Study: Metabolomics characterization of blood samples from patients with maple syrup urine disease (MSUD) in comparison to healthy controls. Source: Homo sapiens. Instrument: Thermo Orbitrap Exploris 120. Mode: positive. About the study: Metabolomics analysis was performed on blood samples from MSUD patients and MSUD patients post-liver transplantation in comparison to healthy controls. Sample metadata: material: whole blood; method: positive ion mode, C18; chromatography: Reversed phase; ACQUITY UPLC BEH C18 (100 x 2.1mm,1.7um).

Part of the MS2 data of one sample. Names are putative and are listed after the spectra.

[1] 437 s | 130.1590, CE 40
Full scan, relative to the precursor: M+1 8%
86.0971 (3), 88.1124 (90, C5H14N+ (loss of C3H6)), 89.1162 (4), 130.1588 (100, C8H20N+ (precursor))
[2] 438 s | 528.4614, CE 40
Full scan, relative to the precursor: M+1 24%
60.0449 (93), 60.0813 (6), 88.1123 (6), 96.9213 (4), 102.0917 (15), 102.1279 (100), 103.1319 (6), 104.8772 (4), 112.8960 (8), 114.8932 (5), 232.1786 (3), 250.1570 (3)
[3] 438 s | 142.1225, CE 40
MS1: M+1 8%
55.0547 (12, C4H7+ (loss of C4H9NO)), 58.0656 (100, C3H8N+ (loss of C5H8O)), 59.0691 (4), 60.0449 (29, C2H6NO+ (loss of C6H10)), 83.0858 (24, C6H11+ (loss of C2H5NO)), 100.0759 (38, C5H10NO+ (loss of C3H6)), 100.1121 (15, C6H14N+ (loss of C2H2O)), 101.0790 (3), 142.1221 (73, C8H16NO+ (precursor))
[4] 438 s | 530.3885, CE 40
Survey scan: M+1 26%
57.0342 (6, C3H5O+), 59.0497 (34, C3H7O+), 60.0453 (7), 87.0444 (11, C4H7O2+), 89.0599 (100, C4H9O2+), 96.9228 (5), 102.1277 (10), 103.0762 (4, C5H11O2+), 112.8955 (17), 117.0912 (4, C6H13O2+), 129.0906 (4, C7H13O2+), 139.9154 (9), 147.1012 (56, C7H15O3+), 205.1432 (30, C10H21O4+), 212.7785 (8), 212.8262 (7), 263.1863 (10, C13H27O5+), 303.0789 (9)
[5] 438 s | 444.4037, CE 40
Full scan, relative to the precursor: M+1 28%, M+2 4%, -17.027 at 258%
57.0704 (19, C4H9+), 69.0704 (11, C5H9+), 71.0859 (23, C5H11+), 81.0702 (8, C6H9+), 93.0700 (6, C7H9+), 95.0855 (5, C7H11+), 97.0650 (4, C6H9O+), 97.1011 (6, C7H13+), 111.1162 (3), 112.8960 (10), 114.8935 (4), 121.1011 (17, C9H13+), 139.1114 (24, C9H15O+), 139.9145 (3), 185.1165 (26, C10H17O3+), 203.1271 (100, C10H19O4+), 204.1305 (7), 315.2523 (8, C18H35O4+ (loss of C8H19N))
[6] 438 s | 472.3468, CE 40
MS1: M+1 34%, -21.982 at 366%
57.0342 (5, C3H5O+), 59.0497 (34, C3H7O+), 87.0444 (6, C4H7O2+), 89.0600 (100, C4H9O2+), 90.0635 (2), 96.9223 (4), 103.0759 (3), 112.8957 (10), 117.0913 (4, C6H13O2+), 129.0912 (3), 139.9153 (4), 147.1014 (50, C7H15O3+), 148.1058 (3), 161.1169 (2), 205.1432 (26, C10H21O4+), 263.1858 (7), 321.2267 (2), 455.3182 (6)
[7] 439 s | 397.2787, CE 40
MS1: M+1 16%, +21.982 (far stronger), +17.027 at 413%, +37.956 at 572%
57.0339 (3), 59.0497 (31, C3H7O+), 85.0650 (2), 87.0441 (9, C4H7O2+), 89.0600 (100, C4H9O2+), 90.0634 (3), 103.0757 (4, C5H11O2+), 112.8957 (5), 117.0918 (3), 129.0898 (5), 147.1012 (38, C7H15O3+), 148.1050 (3), 165.0125 (2), 205.1428 (10, C10H21O4+ (loss of C9H20O4)), 212.1607 (4), 212.2090 (8), 263.1813 (3), 303.0720 (8)
[8] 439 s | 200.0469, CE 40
69.0702 (2), 82.9455 (2), 114.8933 (9), 118.0652 (11, C8H8N+ (loss of CH3ClO2)), 119.0725 (12, C8H9N+•), 154.0415 (100, C8H9ClN+ (loss of CH2O2)), 155.0448 (6), 200.0448 (6)

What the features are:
1 (130.1590): The ion is C8H20N+. Class: Organonitrogen compounds.
2 (528.4614): The ion is best explained as C31H62NO5+.
3 (142.1225): The ion is C8H16NO+.
4 (530.3885): Likely formula C25H52O10 ([M+NH4]+, ion C25H56NO10+).
Ranked candidates for C25H52O10 [M+NH4]+: CC(CO)OCC(C)OCC(C)OCC(C)OCC(C)OCC(C)OCC(C)OCCOCCO (in silico) (0.08) | COCC(O)COC(C)COC(C)COC(C)COC(C)COC(C)COC(C)COC(C)CO (0.03) | something else (0.89)
5 (444.4037): Likely formula C26H50O4 ([M+NH4]+, ion C26H54NO4+). Class: Fatty Acyls.
Ranked candidates for C26H50O4 [M+NH4]+: bis (2ethylhexyl) sebacate, CCCCC(CC)COC(=O)CCCCCCCCC(=O)OCC(CC)CCCC (0.22) | Dioctyl sebacate, CCCCCCCCOC(=O)CCCCCCCCC(=O)OCCCCCCCC (0.08) | something else (0.70)
6 (472.3468): Likely formula C22H46O9 ([M+NH4]+, ion C22H50NO9+). Class: Organooxygen compounds.
7 (397.2787): Likely formula C19H40O8 ([M+H]+, ion C19H41O8+). Class: Organooxygen compounds.
Ranked candidates for C19H40O8 [M+H]+: CC(CO)OCC(C)OCC(C)OCC(C)OCC(C)OCCOCCO (in silico) (0.07) | COCC(O)COC(C)COC(C)COC(C)COC(C)COC(C)CO (0.06) | something else (0.87)
8 (200.0469): [M+H]+, C9H10ClNO2, NC(Cc1ccc(Cl)cc1)C(=O)O, Fenclonine [level 2]. Class: Organic acids and derivatives / Carboxylic acids and derivatives.
